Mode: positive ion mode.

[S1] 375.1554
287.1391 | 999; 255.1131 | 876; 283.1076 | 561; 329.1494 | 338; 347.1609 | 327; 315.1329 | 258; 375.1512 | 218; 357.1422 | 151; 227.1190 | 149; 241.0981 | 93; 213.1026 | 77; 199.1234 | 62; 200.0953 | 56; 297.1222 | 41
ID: C19H23N2O6+; most likely C19H22N2O6 as [M+H]+. No structure assigned. (p = 0.90). It comes off at 380 s.
Fragment ions: 199.1234 C13H15N2+; 213.1026 C13H13N2O+; 227.1190 C14H15N2O+; 241.0981 C14H13N2O2+; 255.1131 C15H15N2O2+; 283.1076 C16H15N2O3+ loss of C3H8O3; 287.1391 C16H19N2O3+ loss of C3H4O3; 329.1494 C18H21N2O4+ loss of CH2O2; 347.1609 C18H23N2O5+ loss of CO
Possible structures for C19H22N2O6 [M+H]+ (probability): COC(=O)CCc1c(C=O)[nH]c(C=C2NC(=O)C(CCC(=O)O)=C2C)c1C (in silico) 0.08; Cc1c(C=O)[nH]c(Cc2[nH]c(C=O)c(C)c2CCC(=O)O)c1CCC(=O)O 0.04; COC(=O)CCc1c(C=C2NC(=O)C(C)=C2CCC(=O)O)[nH]c(C=O)c1C (in silico) 0.03; COC(=O)CCC1=C(C)C(=O)NC1=Cc1[nH]c(C=O)c(C)c1CCC(=O)O (in silico) 0.03; something else 0.82

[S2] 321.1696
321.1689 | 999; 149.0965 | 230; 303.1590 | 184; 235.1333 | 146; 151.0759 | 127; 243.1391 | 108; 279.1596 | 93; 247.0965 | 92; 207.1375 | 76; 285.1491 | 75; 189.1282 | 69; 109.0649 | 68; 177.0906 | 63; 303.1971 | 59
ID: Composition C18H25O5+; not identified further. (p = 0.98). It comes off at 389 s.
Fragment ions: 109.0649 C7H9O+; 149.0965 C10H13O+; 151.0759 C9H11O2+; 177.0906 C11H13O2+; 189.1282 C13H17O+; 207.1375 C13H19O2+; 235.1333 C14H19O3+ loss of C4H6O2; 243.1391 C16H19O2+ loss of C2H6O3; 247.0965 C14H15O4+ loss of C4H10O; 279.1596 C16H23O4+ loss of C2H2O; 285.1491 C18H21O3+ loss of 2 H2O; 303.1590 C18H23O4+ loss of H2O; 321.1689 C18H25O5+ (precursor)

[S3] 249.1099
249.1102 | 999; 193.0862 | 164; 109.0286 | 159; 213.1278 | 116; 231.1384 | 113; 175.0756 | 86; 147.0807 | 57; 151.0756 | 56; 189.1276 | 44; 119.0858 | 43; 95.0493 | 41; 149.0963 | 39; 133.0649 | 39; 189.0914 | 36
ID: C12H18NaO4+; most likely C12H18O4 as [M+Na]+. No structure assigned. (p = 0.91). It comes off at 392 s.
Fragment ions: 95.0493 C6H7O+; 109.0286 C6H5O2+; 119.0858 C9H11+; 133.0649 C9H9O+; 147.0807 C10H11O+; 149.0963 C10H13O+; 151.0756 C9H11O2+ loss of C3H7NaO2; 175.0756 C11H11O2+ loss of CH7NaO2; 189.0914 C12H13O2+ loss of H5NaO2; 193.0862 C11H13O3+ loss of CH5NaO; 249.1102 C12H18NaO4+ (precursor)

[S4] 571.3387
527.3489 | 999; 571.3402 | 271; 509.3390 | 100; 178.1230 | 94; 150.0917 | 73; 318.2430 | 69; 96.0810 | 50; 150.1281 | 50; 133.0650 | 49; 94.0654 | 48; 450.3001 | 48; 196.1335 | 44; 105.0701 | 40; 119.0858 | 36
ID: C32H47N2O7+; most likely C32H46N2O7 as [M+H]+. No structure assigned. (p = 0.90). It comes off at 408 s.
Fragment ions: 94.0654 C6H8N+; 96.0810 C6H10N+; 133.0650 C9H9O+; 150.0917 C9H12NO+; 150.1281 C10H16N+; 178.1230 C11H16NO+; 196.1335 C11H18NO2+; 318.2430 C20H32NO2+; 450.3001 C29H40NO3+; 509.3390 C31H45N2O4+ loss of CH2O3; 527.3489 C31H47N2O5+ loss of CO2; 571.3402 C32H47N2O7+ (precursor)

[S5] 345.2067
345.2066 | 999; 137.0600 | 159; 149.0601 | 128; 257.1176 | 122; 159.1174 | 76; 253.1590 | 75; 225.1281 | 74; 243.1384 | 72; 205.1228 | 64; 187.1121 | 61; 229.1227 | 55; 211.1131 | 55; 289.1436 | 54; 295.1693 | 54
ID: Composition C21H29O4+; not identified further. (p = 1.00). It comes off at 403 s.
Fragment ions: 137.0600 C8H9O2+; 149.0601 C9H9O2+; 159.1174 C12H15+; 187.1121 C13H15O+; 205.1228 C13H17O2+; 211.1131 C15H15O+; 225.1281 C16H17O+; 229.1227 C15H17O2+; 243.1384 C16H19O2+; 253.1590 C18H21O+ loss of C3H8O3; 257.1176 C16H17O3+ loss of C5H12O; 289.1436 C17H21O4+ loss of C4H8; 295.1693 C20H23O2+ loss of CH6O2; 345.2066 C21H29O4+ (precursor)

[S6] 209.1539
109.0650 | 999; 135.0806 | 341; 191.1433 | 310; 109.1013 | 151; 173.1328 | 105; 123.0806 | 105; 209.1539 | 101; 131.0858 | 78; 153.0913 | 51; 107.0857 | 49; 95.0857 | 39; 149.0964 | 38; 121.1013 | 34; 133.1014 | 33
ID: C13H21O2+; most likely C13H20O2 as [M+H]+. No structure assigned. (p = 0.85). It comes off at 385 s.
Fragment ions: 107.0857 C8H11+; 109.0650 C7H9O+; 109.1013 C8H13+; 123.0806 C8H11O+ loss of C5H10O; 131.0858 C10H11+ loss of C3H10O2; 135.0806 C9H11O+ loss of C4H10O; 153.0913 C9H13O2+ loss of C4H8; 173.1328 C13H17+ loss of 2 H2O; 191.1433 C13H19O+ loss of H2O; 209.1539 C13H21O2+ (precursor)

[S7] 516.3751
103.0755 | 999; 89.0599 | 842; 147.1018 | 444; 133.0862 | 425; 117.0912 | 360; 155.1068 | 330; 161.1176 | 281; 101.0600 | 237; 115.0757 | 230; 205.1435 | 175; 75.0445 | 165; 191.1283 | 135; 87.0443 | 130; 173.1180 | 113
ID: C24H54NO10+; most likely C24H50O10 as [M+NH4]+. No structure assigned. Class: Organooxygen compounds. (p = 0.98). It comes off at 392 s.
Fragment ions: 75.0445 C3H7O2+; 87.0443 C4H7O2+; 89.0599 C4H9O2+; 101.0600 C5H9O2+; 103.0755 C5H11O2+; 115.0757 C6H11O2+; 117.0912 C6H13O2+; 133.0862 C6H13O3+; 147.1018 C7H15O3+; 155.1068 C9H15O2+; 161.1176 C8H17O3+; 173.1180 C9H17O3+; 191.1283 C9H19O4+; 205.1435 C10H21O4+

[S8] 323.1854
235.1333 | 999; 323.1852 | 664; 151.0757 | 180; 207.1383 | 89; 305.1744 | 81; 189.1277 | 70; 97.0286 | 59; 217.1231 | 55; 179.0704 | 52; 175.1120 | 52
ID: Composition C18H27O5+; not identified further. (p = 1.00). It comes off at 375 s.
Fragment ions: 97.0286 C5H5O2+; 151.0757 C9H11O2+; 175.1120 C12H15O+; 179.0704 C10H11O3+; 189.1277 C13H17O+; 207.1383 C13H19O2+; 217.1231 C14H17O2+; 235.1333 C14H19O3+ loss of C4H8O2; 305.1744 C18H25O4+ loss of H2O; 323.1852 C18H27O5+ (precursor)

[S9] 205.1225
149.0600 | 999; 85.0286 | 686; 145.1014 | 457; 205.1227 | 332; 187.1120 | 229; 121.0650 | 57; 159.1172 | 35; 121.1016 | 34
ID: Composition C13H17O2+; not identified further. (p = 1.00). It comes off at 378 s.
Fragment ions: 85.0286 C4H5O2+; 121.0650 C8H9O+ loss of C5H8O; 145.1014 C11H13+ loss of C2H4O2; 149.0600 C9H9O2+ loss of C4H8; 187.1120 C13H15O+ loss of H2O; 205.1227 C13H17O2+ (precursor)

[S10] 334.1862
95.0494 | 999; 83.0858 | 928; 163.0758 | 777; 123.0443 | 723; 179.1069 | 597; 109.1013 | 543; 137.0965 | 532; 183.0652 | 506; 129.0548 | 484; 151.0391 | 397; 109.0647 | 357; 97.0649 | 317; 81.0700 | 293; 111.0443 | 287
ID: Best ion formula, uncertain: C15H28NO7+. (p = 0.84). It comes off at 370 s.
Fragment ions: 81.0700 C6H9+; 83.0858 C6H11+; 95.0494 C6H7O+; 97.0649 C6H9O+; 109.0647 C7H9O+; 109.1013 C8H13+; 111.0443 C6H7O2+; 123.0443 C7H7O2+; 129.0548 C6H9O3+; 137.0965 C9H13O+; 151.0391 C8H7O3+; 163.0758 C10H11O2+; 179.1069 C11H15O2+; 183.0652 C9H11O4+
Possible structures for C15H24O7 [M+NH4]+ (probability): COC(=O)C1OC(C(C)C)C(C)C(OC(C)=O)C1OC(C)=O 0.04; CCC1OC(OC(C)=O)C(C)(OC(C)=O)C(OC(C)=O)C1C 0.04; CC(=O)OC(C)C1OC(OC(C)=O)C(C)C(OC(C)=O)C1C 0.04; something else 0.88

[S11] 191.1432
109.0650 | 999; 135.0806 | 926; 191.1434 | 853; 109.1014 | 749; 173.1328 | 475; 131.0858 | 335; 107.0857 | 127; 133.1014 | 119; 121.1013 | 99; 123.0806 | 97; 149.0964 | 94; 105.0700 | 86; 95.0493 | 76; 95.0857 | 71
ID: Composition C13H19O+; not identified further. (p = 1.00). It comes off at 384 s.
Fragment ions: 95.0493 C6H7O+ loss of C7H12; 95.0857 C7H11+ loss of C6H8O; 105.0700 C8H9+ loss of C5H10O; 107.0857 C8H11+ loss of C5H8O; 109.0650 C7H9O+ loss of C6H10; 109.1014 C8H13+ loss of C5H6O; 121.1013 C9H13+ loss of C4H6O; 123.0806 C8H11O+ loss of C5H8; 131.0858 C10H11+ loss of C3H8O; 133.1014 C10H13+ loss of C3H6O; 135.0806 C9H11O+ loss of C4H8; 149.0964 C10H13O+ loss of C3H6; 173.1328 C13H17+ loss of H2O; 191.1434 C13H19O+ (precursor)

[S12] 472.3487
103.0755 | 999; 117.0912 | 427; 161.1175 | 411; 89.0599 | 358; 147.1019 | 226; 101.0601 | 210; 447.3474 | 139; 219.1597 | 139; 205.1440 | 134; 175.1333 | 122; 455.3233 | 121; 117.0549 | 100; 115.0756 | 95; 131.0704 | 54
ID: C22H50NO9+; most likely C22H46O9 as [M+NH4]+. No structure assigned. Class: Organooxygen compounds. (p = 0.94). It comes off at 387 s.
Fragment ions: 89.0599 C4H9O2+; 101.0601 C5H9O2+; 103.0755 C5H11O2+; 115.0756 C6H11O2+; 117.0549 C5H9O3+; 117.0912 C6H13O2+; 131.0704 C6H11O3+; 147.1019 C7H15O3+; 161.1175 C8H17O3+; 175.1333 C9H19O3+; 205.1440 C10H21O4+; 219.1597 C11H23O4+; 455.3233 C22H47O9+ loss of NH3

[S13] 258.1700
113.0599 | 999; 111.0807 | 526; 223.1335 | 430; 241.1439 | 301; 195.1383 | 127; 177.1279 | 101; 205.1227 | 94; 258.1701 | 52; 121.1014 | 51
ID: Composition C13H24NO4+; not identified further. Class: Lactones. (p = 1.00). It comes off at 382 s.
Fragment ions: 111.0807 C7H11O+; 113.0599 C6H9O2+; 121.1014 C9H13+; 177.1279 C12H17O+ loss of CH7NO3; 195.1383 C12H19O2+ loss of CH5NO2; 205.1227 C13H17O2+ loss of 2 H2O + NH3; 223.1335 C13H19O3+ loss of H2O + NH3; 241.1439 C13H21O4+ loss of NH3; 258.1701 C13H24NO4+ (precursor)

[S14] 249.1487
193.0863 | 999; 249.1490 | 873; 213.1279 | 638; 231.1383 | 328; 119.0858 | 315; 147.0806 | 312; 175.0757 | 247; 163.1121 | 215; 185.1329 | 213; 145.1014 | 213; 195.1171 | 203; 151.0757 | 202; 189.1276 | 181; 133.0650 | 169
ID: Composition C15H21O3+; not identified further. (p = 1.00). It comes off at 385 s.
Fragment ions: 119.0858 C9H11+; 133.0650 C9H9O+; 145.1014 C11H13+; 147.0806 C10H11O+; 151.0757 C9H11O2+ loss of C6H10O; 163.1121 C11H15O+ loss of C4H6O2; 175.0757 C11H11O2+ loss of C4H10O; 185.1329 C14H17+ loss of CH2O2 + H2O; 189.1276 C13H17O+ loss of C2H4O2; 193.0863 C11H13O3+ loss of C4H8; 195.1171 C15H15+ loss of 3 H2O; 213.1279 C15H17O+ loss of 2 H2O; 231.1383 C15H19O2+ loss of H2O; 249.1490 C15H21O3+ (precursor)

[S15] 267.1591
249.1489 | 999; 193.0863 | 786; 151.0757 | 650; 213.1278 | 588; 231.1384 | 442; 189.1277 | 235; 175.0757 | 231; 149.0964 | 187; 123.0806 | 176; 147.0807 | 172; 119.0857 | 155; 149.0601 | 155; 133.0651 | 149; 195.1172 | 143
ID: Composition C15H23O4+; not identified further. (p = 1.00). It comes off at 396 s.
Fragment ions: 119.0857 C9H11+; 123.0806 C8H11O+; 133.0651 C9H9O+; 147.0807 C10H11O+; 149.0601 C9H9O2+; 149.0964 C10H13O+; 151.0757 C9H11O2+; 189.1277 C13H17O+ loss of C2H6O3; 193.0863 C11H13O3+ loss of C4H10O; 195.1172 C15H15+ loss of H8O4; 213.1278 C15H17O+ loss of 3 H2O; 231.1384 C15H19O2+ loss of 2 H2O; 249.1489 C15H21O3+ loss of H2O

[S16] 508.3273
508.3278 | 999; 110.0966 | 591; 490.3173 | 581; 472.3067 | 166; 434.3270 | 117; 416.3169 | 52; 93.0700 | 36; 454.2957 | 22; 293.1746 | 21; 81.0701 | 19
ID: Composition C28H46NO7+; not identified further. (p = 1.00). It comes off at 376 s.
Fragment ions: 93.0700 C7H9+; 110.0966 C7H12N+; 416.3169 C26H42NO3+ loss of C2H4O4; 434.3270 C26H44NO4+ loss of C2H2O3; 472.3067 C28H42NO5+ loss of 2 H2O; 490.3173 C28H44NO6+ loss of H2O; 508.3278 C28H46NO7+ (precursor)

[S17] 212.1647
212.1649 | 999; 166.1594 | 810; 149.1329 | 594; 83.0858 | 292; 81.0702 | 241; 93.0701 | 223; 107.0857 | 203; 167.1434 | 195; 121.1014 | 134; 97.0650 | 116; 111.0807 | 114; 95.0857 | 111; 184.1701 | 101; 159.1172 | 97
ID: Composition C12H22NO2+; not identified further. (p = 1.00). It comes off at 395 s.
Fragment ions: 81.0702 C6H9+; 83.0858 C6H11+; 93.0701 C7H9+; 95.0857 C7H11+; 97.0650 C6H9O+; 107.0857 C8H11+; 111.0807 C7H11O+; 121.1014 C9H13+ loss of C3H9NO2; 149.1329 C11H17+ loss of CH5NO2; 159.1172 C12H15+ loss of 2 H2O + NH3; 166.1594 C11H20N+ loss of CH2O2; 167.1434 C11H19O+ loss of CH3NO; 184.1701 C11H22NO+ loss of CO; 212.1649 C12H22NO2+ (precursor)

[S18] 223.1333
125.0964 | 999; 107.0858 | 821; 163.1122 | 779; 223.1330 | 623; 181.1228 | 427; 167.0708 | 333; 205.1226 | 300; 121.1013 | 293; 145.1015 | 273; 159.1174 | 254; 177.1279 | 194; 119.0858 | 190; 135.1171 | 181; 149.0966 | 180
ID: Composition C13H19O3+; not identified further. (p = 1.00). It comes off at 397 s.
Fragment ions: 107.0858 C8H11+; 119.0858 C9H11+; 121.1013 C9H13+; 125.0964 C8H13O+ loss of C5H6O2; 135.1171 C10H15+ loss of C3H4O3; 145.1015 C11H13+ loss of C2H6O3; 149.0966 C10H13O+ loss of C3H6O2; 159.1174 C12H15+ loss of CH2O2 + H2O; 163.1122 C11H15O+ loss of C2H4O2; 167.0708 C9H11O3+ loss of C4H8; 177.1279 C12H17O+ loss of CH2O2; 181.1228 C11H17O2+ loss of C2H2O; 205.1226 C13H17O2+ loss of H2O; 223.1330 C13H19O3+ (precursor)

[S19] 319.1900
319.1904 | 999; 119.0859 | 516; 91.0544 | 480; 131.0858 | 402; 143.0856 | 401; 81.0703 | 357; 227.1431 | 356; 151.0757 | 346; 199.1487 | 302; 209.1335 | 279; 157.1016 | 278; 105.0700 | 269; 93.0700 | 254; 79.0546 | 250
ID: Composition C19H27O4+; not identified further. (p = 0.99). It comes off at 387 s.
Fragment ions: 79.0546 C6H7+; 81.0703 C6H9+; 91.0544 C7H7+; 93.0700 C7H9+; 105.0700 C8H9+; 119.0859 C9H11+; 131.0858 C10H11+; 143.0856 C11H11+; 151.0757 C9H11O2+; 157.1016 C12H13+; 199.1487 C15H19+; 209.1335 C16H17+; 227.1431 C16H19O+ loss of C3H8O3; 319.1904 C19H27O4+ (precursor)

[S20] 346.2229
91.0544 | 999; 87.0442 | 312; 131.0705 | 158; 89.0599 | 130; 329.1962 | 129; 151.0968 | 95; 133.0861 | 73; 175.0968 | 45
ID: Composition C17H32NO6+; not identified further. (p = 0.95). It comes off at 381 s.
Fragment ions: 87.0442 C4H7O2+; 89.0599 C4H9O2+; 91.0544 C7H7+; 131.0705 C6H11O3+; 133.0861 C6H13O3+; 151.0968 C6H15O4+; 175.0968 C8H15O4+; 329.1962 C17H29O6+ loss of NH3

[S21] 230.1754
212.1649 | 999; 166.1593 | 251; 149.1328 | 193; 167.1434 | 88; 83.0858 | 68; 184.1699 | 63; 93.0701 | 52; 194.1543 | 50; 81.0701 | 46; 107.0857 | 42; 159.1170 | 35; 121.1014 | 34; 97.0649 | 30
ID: C12H24NO3+; most likely C12H23NO3 as [M+H]+. No structure assigned. Class: Fatty Acyls. (p = 0.98). It comes off at 396 s.
Fragment ions: 81.0701 C6H9+; 83.0858 C6H11+; 93.0701 C7H9+; 107.0857 C8H11+; 149.1328 C11H17+ loss of CH7NO3; 166.1593 C11H20N+ loss of CH2O2 + H2O; 167.1434 C11H19O+ loss of CH5NO2; 184.1699 C11H22NO+ loss of CH2O2; 194.1543 C12H20NO+ loss of 2 H2O; 212.1649 C12H22NO2+ loss of H2O
Possible structures for C12H23NO3 [M+H]+ (probability): 12-amino-12-oxododecanoic acid, NC(=O)CCCCCCCCCCC(=O)O (in silico) 0.21; something else 0.79

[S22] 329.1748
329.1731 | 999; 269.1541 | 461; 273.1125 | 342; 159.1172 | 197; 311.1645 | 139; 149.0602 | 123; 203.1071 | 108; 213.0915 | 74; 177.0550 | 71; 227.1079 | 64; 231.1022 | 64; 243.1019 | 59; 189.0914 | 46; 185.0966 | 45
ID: Unassigned. It comes off at 403 s.

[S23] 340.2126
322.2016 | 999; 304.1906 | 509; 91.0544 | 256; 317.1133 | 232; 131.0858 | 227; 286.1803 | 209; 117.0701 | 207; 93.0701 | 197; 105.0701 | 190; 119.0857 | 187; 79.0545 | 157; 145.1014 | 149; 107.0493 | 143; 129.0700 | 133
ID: Composition C18H30NO5+; not identified further. (p = 1.00). It comes off at 374 s.
Fragment ions: 79.0545 C6H7+; 91.0544 C7H7+; 93.0701 C7H9+; 105.0701 C8H9+; 107.0493 C7H7O+; 117.0701 C9H9+; 119.0857 C9H11+; 129.0700 C10H9+; 131.0858 C10H11+; 145.1014 C11H13+; 286.1803 C18H24NO2+ loss of 3 H2O; 304.1906 C18H26NO3+ loss of 2 H2O; 322.2016 C18H28NO4+ loss of H2O

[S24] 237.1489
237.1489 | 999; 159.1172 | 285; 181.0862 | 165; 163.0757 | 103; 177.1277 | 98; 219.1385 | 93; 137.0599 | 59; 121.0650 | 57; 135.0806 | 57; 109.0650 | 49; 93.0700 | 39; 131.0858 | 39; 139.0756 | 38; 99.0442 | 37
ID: C14H21O3+; most likely C14H20O3 as [M+H]+. No structure assigned. (p = 0.90). It comes off at 383 s.
Fragment ions: 93.0700 C7H9+; 99.0442 C5H7O2+; 109.0650 C7H9O+; 121.0650 C8H9O+; 131.0858 C10H11+; 135.0806 C9H11O+; 137.0599 C8H9O2+; 139.0756 C8H11O2+ loss of C6H10O; 159.1172 C12H15+ loss of C2H6O3; 163.0757 C10H11O2+ loss of C4H10O; 177.1277 C12H17O+ loss of C2H4O2; 181.0862 C10H13O3+ loss of C4H8; 219.1385 C14H19O2+ loss of H2O; 237.1489 C14H21O3+ (precursor)

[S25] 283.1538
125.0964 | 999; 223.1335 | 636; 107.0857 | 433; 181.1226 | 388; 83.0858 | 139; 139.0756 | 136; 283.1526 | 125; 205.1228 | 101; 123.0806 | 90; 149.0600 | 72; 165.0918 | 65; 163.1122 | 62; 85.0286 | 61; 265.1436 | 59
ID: Composition C15H23O5+; not identified further. (p = 1.00). It comes off at 397 s.
Fragment ions: 83.0858 C6H11+; 85.0286 C4H5O2+; 107.0857 C8H11+; 123.0806 C8H11O+; 125.0964 C8H13O+; 139.0756 C8H11O2+; 149.0600 C9H9O2+; 163.1122 C11H15O+; 165.0918 C10H13O2+; 181.1226 C11H17O2+; 205.1228 C13H17O2+ loss of C2H6O3; 223.1335 C13H19O3+ loss of C2H4O2; 265.1436 C15H21O4+ loss of H2O; 283.1526 C15H23O5+ (precursor)

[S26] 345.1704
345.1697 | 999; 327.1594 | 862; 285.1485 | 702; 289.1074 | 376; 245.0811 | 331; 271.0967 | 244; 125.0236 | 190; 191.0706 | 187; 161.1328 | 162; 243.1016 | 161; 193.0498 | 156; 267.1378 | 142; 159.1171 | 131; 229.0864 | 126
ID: Composition C20H25O5+; not identified further. (p = 1.00). It comes off at 409 s.
Fragment ions: 125.0236 C6H5O3+; 159.1171 C12H15+; 161.1328 C12H17+; 191.0706 C11H11O3+; 193.0498 C10H9O4+; 229.0864 C14H13O3+; 243.1016 C15H15O3+; 245.0811 C14H13O4+; 267.1378 C18H19O2+ loss of C2H6O3; 271.0967 C16H15O4+ loss of C4H10O; 285.1485 C18H21O3+ loss of C2H4O2; 289.1074 C16H17O5+ loss of C4H8; 327.1594 C20H23O4+ loss of H2O; 345.1697 C20H25O5+ (precursor)

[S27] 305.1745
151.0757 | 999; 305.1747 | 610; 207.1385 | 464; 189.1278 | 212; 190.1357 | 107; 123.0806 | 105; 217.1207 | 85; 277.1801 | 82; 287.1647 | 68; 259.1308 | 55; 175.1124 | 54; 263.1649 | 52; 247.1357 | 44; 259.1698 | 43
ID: Composition C18H25O4+; not identified further. (p = 0.99). It comes off at 403 s.
Fragment ions: 123.0806 C8H11O+; 151.0757 C9H11O2+; 175.1124 C12H15O+; 189.1278 C13H17O+; 190.1357 C13H18O+•; 207.1385 C13H19O2+ loss of C5H6O2; 259.1698 C17H23O2+ loss of CH2O2; 263.1649 C16H23O3+ loss of C2H2O; 277.1801 C17H25O3+ loss of CO; 287.1647 C18H23O3+ loss of H2O; 305.1747 C18H25O4+ (precursor)

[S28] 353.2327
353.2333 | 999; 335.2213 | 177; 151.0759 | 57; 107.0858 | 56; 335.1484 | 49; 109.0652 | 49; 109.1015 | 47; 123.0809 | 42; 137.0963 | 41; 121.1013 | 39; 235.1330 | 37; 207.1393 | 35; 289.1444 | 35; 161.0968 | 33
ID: Composition C20H33O5+; not identified further. (p = 1.00). It comes off at 381 s.
Fragment ions: 107.0858 C8H11+; 109.0652 C7H9O+; 109.1015 C8H13+; 121.1013 C9H13+; 123.0809 C8H11O+; 137.0963 C9H13O+; 151.0759 C9H11O2+; 161.0968 C11H13O+; 207.1393 C13H19O2+; 235.1330 C14H19O3+; 335.2213 C20H31O4+ loss of H2O; 353.2333 C20H33O5+ (precursor)

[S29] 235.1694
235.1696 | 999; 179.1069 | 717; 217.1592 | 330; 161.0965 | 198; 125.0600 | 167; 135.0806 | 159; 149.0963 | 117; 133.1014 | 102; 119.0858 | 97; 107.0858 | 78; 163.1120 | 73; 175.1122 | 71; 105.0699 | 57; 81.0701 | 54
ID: C15H23O2+; most likely C15H22O2 as [M+H]+. No structure assigned. (p = 0.84). It comes off at 377 s.
Fragment ions: 81.0701 C6H9+; 105.0699 C8H9+; 107.0858 C8H11+; 119.0858 C9H11+; 125.0600 C7H9O2+; 133.1014 C10H13+; 135.0806 C9H11O+; 149.0963 C10H13O+ loss of C5H10O; 161.0965 C11H13O+ loss of C4H10O; 163.1120 C11H15O+ loss of C4H8O; 175.1122 C12H15O+ loss of C3H8O; 179.1069 C11H15O2+ loss of C4H8; 217.1592 C15H21O+ loss of H2O; 235.1696 C15H23O2+ (precursor)

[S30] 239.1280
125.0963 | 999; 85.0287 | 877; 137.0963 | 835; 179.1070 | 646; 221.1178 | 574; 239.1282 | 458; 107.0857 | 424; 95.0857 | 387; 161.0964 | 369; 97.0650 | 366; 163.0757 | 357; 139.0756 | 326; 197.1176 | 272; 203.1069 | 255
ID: Composition C13H19O4+; not identified further. (p = 1.00). It comes off at 376 s.
Fragment ions: 85.0287 C4H5O2+; 95.0857 C7H11+; 97.0650 C6H9O+; 107.0857 C8H11+; 125.0963 C8H13O+; 137.0963 C9H13O+; 139.0756 C8H11O2+; 161.0964 C11H13O+ loss of C2H6O3; 163.0757 C10H11O2+ loss of C3H8O2; 179.1070 C11H15O2+ loss of C2H4O2; 197.1176 C11H17O3+ loss of C2H2O; 203.1069 C13H15O2+ loss of 2 H2O; 221.1178 C13H17O3+ loss of H2O; 239.1282 C13H19O4+ (precursor)

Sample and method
Organism: Pseudo-nitzschia delicatissima
Mass spectrometer: Q-Exactive
Sample: extract: unfiltered; material: culture dissolved organic matter
Title: Pseudonitzschia Metabolomes
Keywords: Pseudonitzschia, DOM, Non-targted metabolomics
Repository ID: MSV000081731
